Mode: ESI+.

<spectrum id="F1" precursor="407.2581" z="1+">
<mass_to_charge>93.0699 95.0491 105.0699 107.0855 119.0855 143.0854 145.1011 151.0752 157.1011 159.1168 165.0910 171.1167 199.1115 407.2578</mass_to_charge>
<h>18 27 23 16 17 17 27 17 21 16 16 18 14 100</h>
<label>"C7H9+" "C6H7O+" "C8H9+" "C8H11+" "C9H11+" "C11H11+" "C11H13+" "C9H11O2+" "C12H13+" "C12H15+" "C10H13O2+" "C13H15+" "C14H15O+" "C27H35O3+ (precursor)"</label>
</spectrum>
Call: Best ion formula, uncertain: C27H35O3+. Confidence 0.84. It comes off at 305 s.

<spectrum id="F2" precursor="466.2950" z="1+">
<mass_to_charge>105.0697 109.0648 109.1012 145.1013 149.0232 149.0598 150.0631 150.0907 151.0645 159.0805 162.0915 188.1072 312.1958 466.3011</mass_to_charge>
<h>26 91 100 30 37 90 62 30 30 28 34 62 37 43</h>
<label>"C8H9+" "C7H9O+" "C8H13+" "C11H13+" "C8H5O3+" "C9H9O2+" "" "C9H12NO+" "" "C11H11O+" "C10H12NO+" "C12H14NO+" "C20H26NO2+" ""</label>
</spectrum>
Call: Composition C29H40NO4+; not identified further. Confidence 0.96. It comes off at 293 s.

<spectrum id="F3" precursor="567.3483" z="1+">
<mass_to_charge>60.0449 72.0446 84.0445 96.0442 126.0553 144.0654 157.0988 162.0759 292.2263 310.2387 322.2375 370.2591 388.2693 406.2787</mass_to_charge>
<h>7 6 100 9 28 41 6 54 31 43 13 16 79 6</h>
<label>"C2H6NO+" "C3H6NO+" "C4H6NO+" "C5H6NO+" "C6H8NO2+" "C6H10NO3+" "" "C6H12NO4+" "C18H30NO2+" "" "" "C20H36NO5+" "C20H38NO6+" "C20H40NO7+"</label>
</spectrum>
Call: C26H51N2O11+; most likely C26H50N2O11 as [M+H]+. No structure assigned. Confidence 0.90. It comes off at 282 s.
Possible structures for C26H50N2O11 [M+H]+ (probability): CCCCCCCCCCCC(O)CC(=O)NC1C(O)OC(CO)C(OC2OC(CO)C(O)C(O)C2N)C1O (0.18); other (0.82)

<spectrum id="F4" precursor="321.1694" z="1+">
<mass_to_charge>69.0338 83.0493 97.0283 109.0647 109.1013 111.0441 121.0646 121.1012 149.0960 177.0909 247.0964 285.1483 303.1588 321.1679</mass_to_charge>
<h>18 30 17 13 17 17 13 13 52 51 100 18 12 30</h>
<label>"C4H5O+" "C5H7O+" "C5H5O2+" "C7H9O+" "C8H13+" "C6H7O2+" "C8H9O+" "C9H13+" "C10H13O+" "C11H13O2+" "C14H15O4+" "C18H21O3+" "C18H23O4+" "C18H25O5+ (precursor)"</label>
</spectrum>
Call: Composition C18H25O5+; not identified further. Confidence 0.99. It comes off at 270 s.

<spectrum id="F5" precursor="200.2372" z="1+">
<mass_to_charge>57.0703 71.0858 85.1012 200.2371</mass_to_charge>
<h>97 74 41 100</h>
<label>"C4H9+" "C5H11+" "C6H13+" "C13H30N+ (precursor)"</label>
</spectrum>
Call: Composition C13H30N+; not identified further. Confidence 1.00. It comes off at 290 s.

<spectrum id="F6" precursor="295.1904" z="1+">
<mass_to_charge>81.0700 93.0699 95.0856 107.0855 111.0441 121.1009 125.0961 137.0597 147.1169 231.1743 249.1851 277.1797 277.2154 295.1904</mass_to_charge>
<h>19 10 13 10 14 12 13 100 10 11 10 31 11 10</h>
<label>"C6H9+" "C7H9+" "C7H11+" "C8H11+" "C6H7O2+" "C9H13+" "C8H13O+" "C8H9O2+" "C11H15+" "C16H23O+" "C16H25O2+" "C17H25O3+" "" "C17H27O4+ (precursor)"</label>
</spectrum>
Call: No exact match. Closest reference: FA 18:2;O3 ([M+H-2H2O]+ 293.2111), shifted by +1.9793 (+O -CH2). (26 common, 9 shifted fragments) Ion formula C17H27O4+. The link is tentative. It comes off at 302 s.

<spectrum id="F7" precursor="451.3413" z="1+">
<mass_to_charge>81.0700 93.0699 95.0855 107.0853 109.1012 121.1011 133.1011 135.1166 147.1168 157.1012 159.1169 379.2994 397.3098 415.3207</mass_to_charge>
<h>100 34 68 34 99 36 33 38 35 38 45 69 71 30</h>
<label>"C6H9+" "C7H9+" "C7H11+" "C8H11+" "C8H13+" "C9H13+" "C10H13+" "C10H15+" "C11H15+" "C12H13+" "C12H15+" "C27H39O+" "C27H41O2+" "C27H43O3+"</label>
</spectrum>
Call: Composition C27H47O5+; not identified further. Confidence 1.00. It comes off at 294 s.

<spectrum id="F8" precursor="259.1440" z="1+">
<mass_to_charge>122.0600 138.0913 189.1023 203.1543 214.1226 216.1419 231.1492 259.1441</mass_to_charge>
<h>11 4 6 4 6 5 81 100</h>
<label>"C7H8NO+" "C8H12NO+" "C11H13N2O+" "C13H19N2+" "C14H16NO+" "" "C14H19N2O+" "C15H19N2O2+ (precursor)"</label>
</spectrum>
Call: Composition C15H19N2O2+; not identified further. Confidence 1.00. It comes off at 280 s.

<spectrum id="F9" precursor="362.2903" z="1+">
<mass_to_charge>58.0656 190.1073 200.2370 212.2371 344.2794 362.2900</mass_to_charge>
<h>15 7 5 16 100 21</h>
<label>"C3H8N+" "C8H16NO4+" "C13H30N+" "C14H30N+" "C19H38NO4+" "C19H40NO5+ (precursor)"</label>
</spectrum>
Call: C19H40NO5+; most likely C19H39NO5 as [M+H]+. No structure assigned. Class: Organooxygen compounds. Confidence 0.94. It comes off at 287 s.
Possible structures for C19H39NO5 [M+H]+ (probability): CCCCCCCCCCCCN(C)CC1(O)OCC(O)C(O)C1O (in silico) (0.04); CCCCCCCCCCCCCNC(C=O)C(O)C(O)C(O)CO (0.04); CCCCCCCCCCCCN(C)C1C(O)OC(CO)C(O)C1O (in silico) (0.03); other (0.89)

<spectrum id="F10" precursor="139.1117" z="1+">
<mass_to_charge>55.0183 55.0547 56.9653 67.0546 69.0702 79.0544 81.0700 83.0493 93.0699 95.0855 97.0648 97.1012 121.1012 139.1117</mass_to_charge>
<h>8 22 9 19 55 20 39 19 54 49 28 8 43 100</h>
<label>"C3H3O+" "C4H7+" "" "C5H7+" "C5H9+" "C6H7+" "C6H9+" "C5H7O+" "C7H9+" "C7H11+" "C6H9O+" "C7H13+" "C9H13+" "C9H15O+ (precursor)"</label>
</spectrum>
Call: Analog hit: 10-Hydroxydecanoic acid | O=C(O)CCCCCCCCCO | [M+H-2H2O]+ | delta -14.0157 | -CH2. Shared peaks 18, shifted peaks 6. Ion formula C9H15O+. The formula is firmer than the structure. It comes off at 302 s.

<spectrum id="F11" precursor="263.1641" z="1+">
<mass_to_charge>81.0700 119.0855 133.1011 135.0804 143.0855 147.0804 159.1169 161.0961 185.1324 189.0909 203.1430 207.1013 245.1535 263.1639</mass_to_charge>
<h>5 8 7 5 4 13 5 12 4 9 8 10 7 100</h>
<label>"C6H9+" "C9H11+" "C10H13+" "C9H11O+" "C11H11+" "C10H11O+" "C12H15+" "C11H13O+" "C14H17+" "C12H13O2+" "C14H19O+" "C12H15O3+" "C16H21O2+" "C16H23O3+ (precursor)"</label>
</spectrum>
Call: Level 3: related to the [M+H-H2O]+ ion of artemisinin, CC1CCC2C(C)C(=O)OC3OC4(C)CCC1C32OO4, with +CH2 -O (-1.9793 Da). 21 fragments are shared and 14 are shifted. Ion formula C16H23O3+. The scaffold is a hypothesis. It comes off at 281 s.

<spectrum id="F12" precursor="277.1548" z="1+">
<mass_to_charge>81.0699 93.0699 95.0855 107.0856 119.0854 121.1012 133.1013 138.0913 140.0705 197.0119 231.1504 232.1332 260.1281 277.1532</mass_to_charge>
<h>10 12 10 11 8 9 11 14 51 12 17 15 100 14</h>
<label>"C6H9+" "C7H9+" "C7H11+" "C8H11+" "C9H11+" "C9H13+" "C10H13+" "C8H12NO+" "C7H10NO2+" "" "" "C14H18NO2+" "C15H18NO3+" "C15H21N2O3+ (precursor)"</label>
</spectrum>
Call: Composition C15H21N2O3+; not identified further. Confidence 0.99. It comes off at 261 s.

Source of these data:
Source given for the study: environmental samples
Acquired on: Q Exactive
Preparation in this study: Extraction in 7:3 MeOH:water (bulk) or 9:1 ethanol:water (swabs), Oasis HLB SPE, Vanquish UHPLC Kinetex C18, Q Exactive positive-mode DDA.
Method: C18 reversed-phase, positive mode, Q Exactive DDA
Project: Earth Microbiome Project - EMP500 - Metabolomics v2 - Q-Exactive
